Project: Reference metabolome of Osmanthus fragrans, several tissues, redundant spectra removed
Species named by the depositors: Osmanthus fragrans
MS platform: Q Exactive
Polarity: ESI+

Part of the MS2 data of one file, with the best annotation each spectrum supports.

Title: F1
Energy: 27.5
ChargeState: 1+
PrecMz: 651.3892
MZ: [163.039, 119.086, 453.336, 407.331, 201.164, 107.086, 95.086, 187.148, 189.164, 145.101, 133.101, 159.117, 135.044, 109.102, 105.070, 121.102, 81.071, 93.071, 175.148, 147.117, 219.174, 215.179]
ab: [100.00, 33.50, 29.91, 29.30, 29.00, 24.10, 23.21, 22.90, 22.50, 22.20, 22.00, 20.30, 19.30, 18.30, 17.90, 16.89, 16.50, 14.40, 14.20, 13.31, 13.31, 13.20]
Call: C39H55O8+; most likely C39H54O8 as [M+H]+. No structure assigned. Estimated probability 0.97.
Peak assignments: 453.336 C30H45O3+; 407.331 C29H43O+; 219.174 C15H23O+; 215.179 C16H23+; 201.164 C15H21+; 189.164 C14H21+; 187.148 C14H19+; 175.148 C13H19+; 163.039 C9H7O3+; 159.117 C12H15+; 147.117 C11H15+; 145.101 C11H13+; 135.044 C8H7O2+; 133.101 C10H13+; 121.102 C9H13+; 119.086 C9H11+; 109.102 C8H13+; 107.086 C8H11+; 105.070 C8H9+; 95.086 C7H11+; 93.071 C7H9+; 81.071 C6H9+

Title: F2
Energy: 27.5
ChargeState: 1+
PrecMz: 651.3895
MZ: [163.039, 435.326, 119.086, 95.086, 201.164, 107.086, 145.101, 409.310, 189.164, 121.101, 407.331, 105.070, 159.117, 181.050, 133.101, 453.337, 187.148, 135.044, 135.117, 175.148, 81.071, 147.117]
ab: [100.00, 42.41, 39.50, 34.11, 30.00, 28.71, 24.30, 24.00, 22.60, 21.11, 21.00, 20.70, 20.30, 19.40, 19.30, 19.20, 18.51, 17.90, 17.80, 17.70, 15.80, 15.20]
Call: C39H55O8+; most likely C39H54O8 as [M+H]+. No structure assigned. Estimated probability 0.95.
Peak assignments: 453.337 C30H45O3+; 435.326 C30H43O2+; 409.310 C28H41O2+; 407.331 C29H43O+; 201.164 C15H21+; 189.164 C14H21+; 187.148 C14H19+; 181.050 C9H9O4+; 175.148 C13H19+; 163.039 C9H7O3+; 159.117 C12H15+; 147.117 C11H15+; 145.101 C11H13+; 135.117 C10H15+; 135.044 C8H7O2+; 133.101 C10H13+; 121.101 C9H13+; 119.086 C9H11+; 107.086 C8H11+; 105.070 C8H9+; 95.086 C7H11+; 81.071 C6H9+

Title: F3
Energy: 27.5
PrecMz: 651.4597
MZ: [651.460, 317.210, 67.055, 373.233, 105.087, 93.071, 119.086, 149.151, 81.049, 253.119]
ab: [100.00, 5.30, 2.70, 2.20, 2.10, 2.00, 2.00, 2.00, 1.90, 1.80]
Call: Unassigned.

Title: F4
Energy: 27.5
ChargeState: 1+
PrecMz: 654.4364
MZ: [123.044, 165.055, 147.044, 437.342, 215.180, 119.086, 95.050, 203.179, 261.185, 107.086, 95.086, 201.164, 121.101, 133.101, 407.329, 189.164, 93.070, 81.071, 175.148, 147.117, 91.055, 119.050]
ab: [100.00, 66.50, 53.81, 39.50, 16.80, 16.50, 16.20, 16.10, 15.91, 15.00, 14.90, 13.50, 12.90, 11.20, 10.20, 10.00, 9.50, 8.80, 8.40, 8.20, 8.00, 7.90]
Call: C39H60NO7+; most likely C39H56O7 as [M+NH4]+. No structure assigned. Estimated probability 0.96.
Peak assignments: 437.342 C30H45O2+; 261.185 C17H25O2+; 215.180 C16H23+; 203.179 C15H23+; 201.164 C15H21+; 189.164 C14H21+; 175.148 C13H19+; 165.055 C9H9O3+; 147.117 C11H15+; 147.044 C9H7O2+; 133.101 C10H13+; 123.044 C7H7O2+; 121.101 C9H13+; 119.086 C9H11+; 119.050 C8H7O+; 107.086 C8H11+; 95.086 C7H11+; 95.050 C6H7O+; 93.070 C7H9+; 91.055 C7H7+; 81.071 C6H9+

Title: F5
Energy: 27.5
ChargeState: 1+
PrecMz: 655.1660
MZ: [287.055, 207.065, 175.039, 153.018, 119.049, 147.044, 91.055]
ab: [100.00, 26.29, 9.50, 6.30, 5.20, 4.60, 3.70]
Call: Composition C32H31O15+; not identified further. Estimated probability 1.00.
Peak assignments: 287.055 C15H11O6+; 207.065 C11H11O4+; 175.039 C10H7O3+; 153.018 C7H5O4+; 147.044 C9H7O2+; 119.049 C8H7O+

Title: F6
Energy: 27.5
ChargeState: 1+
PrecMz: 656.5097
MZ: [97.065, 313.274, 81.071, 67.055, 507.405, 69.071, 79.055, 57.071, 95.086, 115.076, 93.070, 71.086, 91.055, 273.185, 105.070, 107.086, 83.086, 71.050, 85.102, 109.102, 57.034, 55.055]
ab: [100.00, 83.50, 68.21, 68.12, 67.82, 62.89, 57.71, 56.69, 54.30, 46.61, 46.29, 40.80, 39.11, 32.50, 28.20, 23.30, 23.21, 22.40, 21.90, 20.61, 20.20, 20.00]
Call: C37H70NO8+; most likely C37H66O8 as [M+NH4]+. No structure assigned. Estimated probability 0.99.
Chance of each structure for C37H66O8 [M+NH4]+: CCCCCCCCCCCCCCCC(=O)OCC(O)COC(=O)CC=CCC1C(O)CC(O)C1C=CC(O)CCCCC: 0.08; Bullatalicin, CCCCCCCCCCC(O)C1CCC(C(O)CCC(O)C2CCC(CCCCCCCC(O)CC3=CC(C)OC3=O)O2)O1: 0.04; not listed: 0.88
Peak assignments: 507.405 C31H55O5+; 313.274 C19H37O3+; 273.185 C18H25O2+; 115.076 C6H11O2+; 109.102 C8H13+; 107.086 C8H11+; 105.070 C8H9+; 97.065 C6H9O+; 95.086 C7H11+; 93.070 C7H9+; 91.055 C7H7+; 85.102 C6H13+; 83.086 C6H11+; 81.071 C6H9+; 79.055 C6H7+; 71.086 C5H11+; 71.050 C4H7O+; 69.071 C5H9+; 67.055 C5H7+; 57.071 C4H9+; 57.034 C3H5O+; 55.055 C4H7+

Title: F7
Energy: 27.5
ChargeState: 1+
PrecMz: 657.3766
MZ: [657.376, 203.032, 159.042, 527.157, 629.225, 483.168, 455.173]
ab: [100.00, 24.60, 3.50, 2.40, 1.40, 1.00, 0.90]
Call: C39H54NaO7+; most likely C39H54O7 as [M+Na]+. No structure assigned. Estimated probability 0.95.
Peak assignments: 657.376 C39H54NaO7+ (precursor); 203.032 C9H8NaO4+; 159.042 C8H8NaO2+

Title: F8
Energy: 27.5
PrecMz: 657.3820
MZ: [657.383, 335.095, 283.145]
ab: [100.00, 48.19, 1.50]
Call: Unassigned.
